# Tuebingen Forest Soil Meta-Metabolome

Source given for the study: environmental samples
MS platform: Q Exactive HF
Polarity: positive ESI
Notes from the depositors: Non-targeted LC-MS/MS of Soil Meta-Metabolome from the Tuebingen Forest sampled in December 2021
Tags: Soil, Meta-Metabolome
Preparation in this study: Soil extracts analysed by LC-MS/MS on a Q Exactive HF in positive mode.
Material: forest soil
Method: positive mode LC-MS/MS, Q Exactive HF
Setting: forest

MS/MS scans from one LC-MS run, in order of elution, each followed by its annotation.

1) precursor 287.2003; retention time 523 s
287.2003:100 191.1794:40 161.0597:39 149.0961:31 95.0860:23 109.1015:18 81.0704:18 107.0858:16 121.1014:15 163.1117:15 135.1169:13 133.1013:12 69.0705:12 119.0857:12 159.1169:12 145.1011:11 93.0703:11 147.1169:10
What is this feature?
The ion is C19H27O2+. Confidence 1.00.
Peak formulas, by exact mass: 69.0705 C5H9+ | 81.0704 C6H9+ | 93.0703 C7H9+ | 95.0860 C7H11+ | 107.0858 C8H11+ | 109.1015 C8H13+ | 119.0857 C9H11+ | 161.0597 C10H9O2+ | 163.1117 C11H15O+ | 191.1794 C14H23+ (loss of C5H4O2) | 287.2003 C19H27O2+ precursor

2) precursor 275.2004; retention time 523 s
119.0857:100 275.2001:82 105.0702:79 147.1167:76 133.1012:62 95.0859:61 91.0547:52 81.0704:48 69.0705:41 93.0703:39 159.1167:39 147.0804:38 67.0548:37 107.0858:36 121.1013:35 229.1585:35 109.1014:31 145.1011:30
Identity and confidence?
The ion is C18H27O2+. Likely class: Fatty Acyls. Confidence 1.00.
Peak formulas, by exact mass: 67.0548 C5H7+ | 69.0705 C5H9+ | 81.0704 C6H9+ | 91.0547 C7H7+ | 93.0703 C7H9+ | 95.0859 C7H11+ | 105.0702 C8H9+ | 107.0858 C8H11+ | 109.1014 C8H13+ | 119.0857 C9H11+ | 229.1585 C16H21O+ (loss of C2H6O) | 275.2001 C18H27O2+ precursor

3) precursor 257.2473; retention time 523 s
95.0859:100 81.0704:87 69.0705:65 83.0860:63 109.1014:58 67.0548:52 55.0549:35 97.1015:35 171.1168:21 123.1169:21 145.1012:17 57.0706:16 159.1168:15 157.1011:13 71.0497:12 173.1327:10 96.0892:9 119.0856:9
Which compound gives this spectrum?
The ion is C16H33O2+. Confidence 1.00.
Structure candidates for C16H32O2 [M+H]+, most likely first: 16-hydroxyhexadecan-2-one, CC(=O)CCCCCCCCCCCCCCO (0.09) | OCCCCCCC=CCCCCCCCCO (in silico) (0.08) | something else (0.83)
Peak formulas, by exact mass: 55.0549 C4H7+ | 57.0706 C4H9+ | 67.0548 C5H7+ | 69.0705 C5H9+ | 71.0497 C4H7O+ | 81.0704 C6H9+ | 83.0860 C6H11+ | 95.0859 C7H11+ | 97.1015 C7H13+ | 109.1014 C8H13+ | 123.1169 C9H15+

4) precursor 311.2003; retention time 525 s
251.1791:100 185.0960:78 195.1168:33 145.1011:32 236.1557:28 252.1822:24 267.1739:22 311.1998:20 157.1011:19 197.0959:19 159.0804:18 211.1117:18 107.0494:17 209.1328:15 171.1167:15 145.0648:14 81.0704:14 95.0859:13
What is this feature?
The ion is C21H27O2+. Confidence 0.99.
Peak formulas, by exact mass: 81.0704 C6H9+ | 95.0859 C7H11+ | 107.0494 C7H7O+ | 145.0648 C10H9O+ | 159.0804 C11H11O+ | 185.0960 C13H13O+ | 195.1168 C15H15+ | 197.0959 C14H13O+ | 209.1328 C16H17+ | 211.1117 C15H15O+ | 236.1557 C18H20+• | 251.1791 C19H23+ (loss of C2H4O2) | 267.1739 C19H23O+ (loss of C2H4O) | 311.1998 C21H27O2+ precursor

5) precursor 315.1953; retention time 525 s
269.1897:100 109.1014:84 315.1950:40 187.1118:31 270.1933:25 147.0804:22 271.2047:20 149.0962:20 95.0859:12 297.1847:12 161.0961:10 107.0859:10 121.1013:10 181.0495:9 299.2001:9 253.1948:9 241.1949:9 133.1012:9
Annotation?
The ion is C20H27O3+. Likely class: Prenol lipids. Confidence 1.00.
Peak formulas, by exact mass: 95.0859 C7H11+ | 107.0859 C8H11+ | 109.1014 C8H13+ | 161.0961 C11H13O+ | 187.1118 C13H15O+ | 241.1949 C18H25+ (loss of C2H2O3) | 253.1948 C19H25+ (loss of CH2O3) | 269.1897 C19H25O+ (loss of CH2O2) | 297.1847 C20H25O2+ (loss of H2O) | 315.1950 C20H27O3+ precursor

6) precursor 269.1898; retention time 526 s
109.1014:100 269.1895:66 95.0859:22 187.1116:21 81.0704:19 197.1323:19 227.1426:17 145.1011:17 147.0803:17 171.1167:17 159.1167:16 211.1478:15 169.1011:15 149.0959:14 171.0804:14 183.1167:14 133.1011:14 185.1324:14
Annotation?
The ion is C19H25O+. May be an in-source fragment. Confidence 1.00.
Peak formulas, by exact mass: 81.0704 C6H9+ | 95.0859 C7H11+ | 109.1014 C8H13+ | 169.1011 C13H13+ | 171.0804 C12H11O+ (loss of C7H14) | 183.1167 C14H15+ (loss of C5H10O) | 185.1324 C14H17+ (loss of C5H8O) | 187.1116 C13H15O+ (loss of C6H10) | 197.1323 C15H17+ (loss of C4H8O) | 211.1478 C16H19+ (loss of C3H6O) | 227.1426 C16H19O+ (loss of C3H6) | 269.1895 C19H25O+ precursor

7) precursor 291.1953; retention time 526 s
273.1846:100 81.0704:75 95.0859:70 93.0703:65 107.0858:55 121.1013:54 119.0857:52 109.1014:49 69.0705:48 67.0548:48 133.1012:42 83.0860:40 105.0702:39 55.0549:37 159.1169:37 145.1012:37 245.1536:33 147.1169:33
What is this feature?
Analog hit: FA 18:4;O | [M+H-H2O]+ | delta +15.9949 | +O. Ion formula C18H27O3+. Reads as an extra oxygen (hydroxylated or oxidized form). The link is tentative.
Peak formulas, by exact mass: 55.0549 C4H7+ | 67.0548 C5H7+ | 69.0705 C5H9+ | 81.0704 C6H9+ | 83.0860 C6H11+ | 93.0703 C7H9+ | 95.0859 C7H11+ | 105.0702 C8H9+ | 107.0858 C8H11+ | 109.1014 C8H13+ | 119.0857 C9H11+ | 273.1846 C18H25O2+ (loss of H2O)

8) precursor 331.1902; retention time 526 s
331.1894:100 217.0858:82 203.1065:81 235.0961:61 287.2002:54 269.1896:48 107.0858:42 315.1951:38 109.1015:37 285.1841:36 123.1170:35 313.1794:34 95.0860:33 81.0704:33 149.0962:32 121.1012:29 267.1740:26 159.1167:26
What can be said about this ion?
The ion is C20H27O4+. Confidence 0.99.
Peak formulas, by exact mass: 81.0704 C6H9+ | 95.0860 C7H11+ | 107.0858 C8H11+ | 109.1015 C8H13+ | 123.1170 C9H15+ | 203.1065 C13H15O2+ | 217.0858 C13H13O3+ | 235.0961 C13H15O4+ (loss of C7H12) | 267.1740 C19H23O+ (loss of CH2O2 + H2O) | 269.1896 C19H25O+ (loss of CH2O3) | 287.2002 C19H27O2+ (loss of CO2) | 313.1794 C20H25O3+ (loss of H2O) | 331.1894 C20H27O4+ precursor

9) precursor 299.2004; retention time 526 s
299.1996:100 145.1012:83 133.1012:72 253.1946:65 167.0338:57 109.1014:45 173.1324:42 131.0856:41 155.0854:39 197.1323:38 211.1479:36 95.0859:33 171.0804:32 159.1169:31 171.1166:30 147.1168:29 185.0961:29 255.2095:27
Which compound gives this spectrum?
The ion is C20H27O2+. Confidence 1.00.
Peak formulas, by exact mass: 95.0859 C7H11+ | 109.1014 C8H13+ | 155.0854 C12H11+ | 171.0804 C12H11O+ | 185.0961 C13H13O+ | 197.1323 C15H17+ | 211.1479 C16H19+ (loss of C4H8O2) | 253.1946 C19H25+ (loss of CH2O2) | 299.1996 C20H27O2+ precursor

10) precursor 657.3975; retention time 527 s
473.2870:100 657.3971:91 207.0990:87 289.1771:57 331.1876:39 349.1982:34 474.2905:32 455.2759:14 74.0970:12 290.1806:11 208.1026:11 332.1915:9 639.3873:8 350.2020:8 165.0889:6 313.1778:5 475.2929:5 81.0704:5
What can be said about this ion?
Likely formula C36H58O9 ([M+Na]+, ion C36H58NaO9+). Confidence 0.96.
Peak formulas, by exact mass: 81.0704 C6H9+ | 165.0889 C8H14NaO2+ | 207.0990 C10H16NaO3+ | 289.1771 C16H26NaO3+ | 313.1778 C18H26NaO3+ | 331.1876 C18H28NaO4+ | 349.1982 C18H30NaO5+ | 473.2870 C26H42NaO6+ | 639.3873 C36H56NaO8+ (loss of H2O) | 657.3971 C36H58NaO9+ precursor

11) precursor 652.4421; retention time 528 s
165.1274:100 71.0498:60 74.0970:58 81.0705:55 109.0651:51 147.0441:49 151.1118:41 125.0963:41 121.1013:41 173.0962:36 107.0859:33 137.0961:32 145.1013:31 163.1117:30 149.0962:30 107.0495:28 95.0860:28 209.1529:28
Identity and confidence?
The ion is C36H62NO9+. Confidence 0.98.
Peak formulas, by exact mass: 71.0498 C4H7O+ | 81.0705 C6H9+ | 95.0860 C7H11+ | 107.0495 C7H7O+ | 107.0859 C8H11+ | 109.0651 C7H9O+ | 125.0963 C8H13O+ | 137.0961 C9H13O+ | 147.0441 C9H7O2+ | 151.1118 C10H15O+ | 163.1117 C11H15O+ | 165.1274 C11H17O+ | 173.0962 C12H13O+ | 209.1529 C13H21O2+

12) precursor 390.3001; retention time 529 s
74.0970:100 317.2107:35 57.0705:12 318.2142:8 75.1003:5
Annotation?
The ion is C24H40NO3+. Confidence 0.99.
Peak formulas, by exact mass: 57.0705 C4H9+ | 317.2107 C20H29O3+ (loss of C4H11N)

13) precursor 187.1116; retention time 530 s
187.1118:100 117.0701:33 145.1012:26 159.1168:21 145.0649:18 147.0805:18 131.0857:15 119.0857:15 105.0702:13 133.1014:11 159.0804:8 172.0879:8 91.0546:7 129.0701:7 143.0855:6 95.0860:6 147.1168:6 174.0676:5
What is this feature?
The ion is C13H15O+. Confidence 0.98.
Peak formulas, by exact mass: 91.0546 C7H7+ (loss of C6H8O) | 95.0860 C7H11+ (loss of C6H4O) | 105.0702 C8H9+ (loss of C5H6O) | 117.0701 C9H9+ (loss of C4H6O) | 119.0857 C9H11+ (loss of C4H4O) | 129.0701 C10H9+ (loss of C3H6O) | 143.0855 C11H11+ (loss of C2H4O) | 145.0649 C10H9O+ (loss of C3H6) | 159.0804 C11H11O+ (loss of C2H4) | 172.0879 C12H12O+• | 187.1118 C13H15O+ precursor

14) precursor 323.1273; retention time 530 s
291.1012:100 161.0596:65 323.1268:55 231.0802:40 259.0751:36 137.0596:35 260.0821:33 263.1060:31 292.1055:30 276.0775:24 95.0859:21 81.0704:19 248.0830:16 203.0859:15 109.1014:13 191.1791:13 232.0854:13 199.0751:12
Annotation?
The ion is C20H19O4+. Confidence 1.00.
Peak formulas, by exact mass: 81.0704 C6H9+ | 95.0859 C7H11+ | 109.1014 C8H13+ | 137.0596 C8H9O2+ | 161.0596 C10H9O2+ | 199.0751 C13H11O2+ | 203.0859 C16H11+ | 231.0802 C17H11O+ (loss of C3H8O3) | 248.0830 C17H12O2+• | 259.0751 C18H11O2+ (loss of C2H8O2) | 263.1060 C18H15O2+ (loss of C2H4O2) | 276.0775 C18H12O3+• | 291.1012 C19H15O3+ (loss of CH4O) | 323.1268 C20H19O4+ precursor

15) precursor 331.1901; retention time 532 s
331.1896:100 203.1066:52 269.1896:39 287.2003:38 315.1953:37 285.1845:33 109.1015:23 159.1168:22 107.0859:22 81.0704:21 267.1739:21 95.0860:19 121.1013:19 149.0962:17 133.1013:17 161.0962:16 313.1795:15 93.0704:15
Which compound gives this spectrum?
The ion is C20H27O4+. Confidence 1.00.
Peak formulas, by exact mass: 81.0704 C6H9+ | 93.0704 C7H9+ | 95.0860 C7H11+ | 107.0859 C8H11+ | 109.1015 C8H13+ | 161.0962 C11H13O+ | 203.1066 C13H15O2+ | 267.1739 C19H23O+ (loss of CH2O2 + H2O) | 269.1896 C19H25O+ (loss of CH2O3) | 285.1845 C19H25O2+ (loss of CH2O2) | 287.2003 C19H27O2+ (loss of CO2) | 313.1795 C20H25O3+ (loss of H2O) | 331.1896 C20H27O4+ precursor

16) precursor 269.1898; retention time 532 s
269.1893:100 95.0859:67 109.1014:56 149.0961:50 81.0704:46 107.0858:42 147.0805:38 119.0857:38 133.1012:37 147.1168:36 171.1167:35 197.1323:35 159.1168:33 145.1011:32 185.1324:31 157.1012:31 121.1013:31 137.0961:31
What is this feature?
The ion is C19H25O+. Confidence 0.99.
Peak formulas, by exact mass: 81.0704 C6H9+ | 95.0859 C7H11+ | 107.0858 C8H11+ | 109.1014 C8H13+ | 119.0857 C9H11+ | 137.0961 C9H13O+ | 185.1324 C14H17+ (loss of C5H8O) | 197.1323 C15H17+ (loss of C4H8O) | 269.1893 C19H25O+ precursor

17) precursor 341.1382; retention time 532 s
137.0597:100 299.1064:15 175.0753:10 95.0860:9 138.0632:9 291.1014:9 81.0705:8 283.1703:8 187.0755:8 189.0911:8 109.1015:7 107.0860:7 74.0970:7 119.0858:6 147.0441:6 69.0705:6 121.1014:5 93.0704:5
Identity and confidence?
The ion is C20H21O5+. Confidence 1.00.
Peak formulas, by exact mass: 69.0705 C5H9+ | 81.0705 C6H9+ | 93.0704 C7H9+ | 95.0860 C7H11+ | 107.0860 C8H11+ | 109.1015 C8H13+ | 119.0858 C9H11+ | 137.0597 C8H9O2+ | 147.0441 C9H7O2+ | 175.0753 C11H11O2+ | 187.0755 C12H11O2+ | 189.0911 C12H13O2+ | 291.1014 C19H15O3+ (loss of CH6O2)

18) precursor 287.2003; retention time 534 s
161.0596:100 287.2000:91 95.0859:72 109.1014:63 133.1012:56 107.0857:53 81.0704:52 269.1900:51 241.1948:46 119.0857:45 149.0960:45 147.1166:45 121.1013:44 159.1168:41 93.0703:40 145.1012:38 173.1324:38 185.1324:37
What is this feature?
The ion is C19H27O2+. Confidence 1.00.
Peak formulas, by exact mass: 81.0704 C6H9+ | 93.0703 C7H9+ | 95.0859 C7H11+ | 107.0857 C8H11+ | 109.1014 C8H13+ | 119.0857 C9H11+ | 161.0596 C10H9O2+ | 185.1324 C14H17+ | 241.1948 C18H25+ (loss of CH2O2) | 269.1900 C19H25O+ (loss of H2O) | 287.2000 C19H27O2+ precursor

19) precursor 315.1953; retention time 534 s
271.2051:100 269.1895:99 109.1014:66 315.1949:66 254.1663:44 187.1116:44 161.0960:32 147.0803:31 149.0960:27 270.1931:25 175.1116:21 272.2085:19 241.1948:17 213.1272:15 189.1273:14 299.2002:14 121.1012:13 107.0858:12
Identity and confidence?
The ion is C20H27O3+. Confidence 1.00.
Peak formulas, by exact mass: 107.0858 C8H11+ | 109.1014 C8H13+ | 161.0960 C11H13O+ | 175.1116 C12H15O+ | 187.1116 C13H15O+ | 189.1273 C13H17O+ | 213.1272 C15H17O+ | 241.1948 C18H25+ (loss of C2H2O3) | 254.1663 C18H22O+• | 269.1895 C19H25O+ (loss of CH2O2) | 271.2051 C19H27O+ (loss of CO2) | 315.1949 C20H27O3+ precursor

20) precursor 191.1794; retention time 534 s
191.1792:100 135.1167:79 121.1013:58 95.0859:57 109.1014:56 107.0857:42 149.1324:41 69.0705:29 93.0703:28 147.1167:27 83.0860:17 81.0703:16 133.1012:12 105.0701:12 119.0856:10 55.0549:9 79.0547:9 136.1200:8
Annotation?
The ion is C14H23+. Confidence 1.00.
Peak formulas, by exact mass: 55.0549 C4H7+ | 69.0705 C5H9+ | 79.0547 C6H7+ | 81.0703 C6H9+ | 83.0860 C6H11+ | 93.0703 C7H9+ (loss of C7H14) | 95.0859 C7H11+ (loss of C7H12) | 105.0701 C8H9+ (loss of C6H14) | 107.0857 C8H11+ (loss of C6H12) | 109.1014 C8H13+ (loss of C6H10) | 119.0856 C9H11+ (loss of C5H12) | 149.1324 C11H17+ (loss of C3H6) | 191.1792 C14H23+ precursor
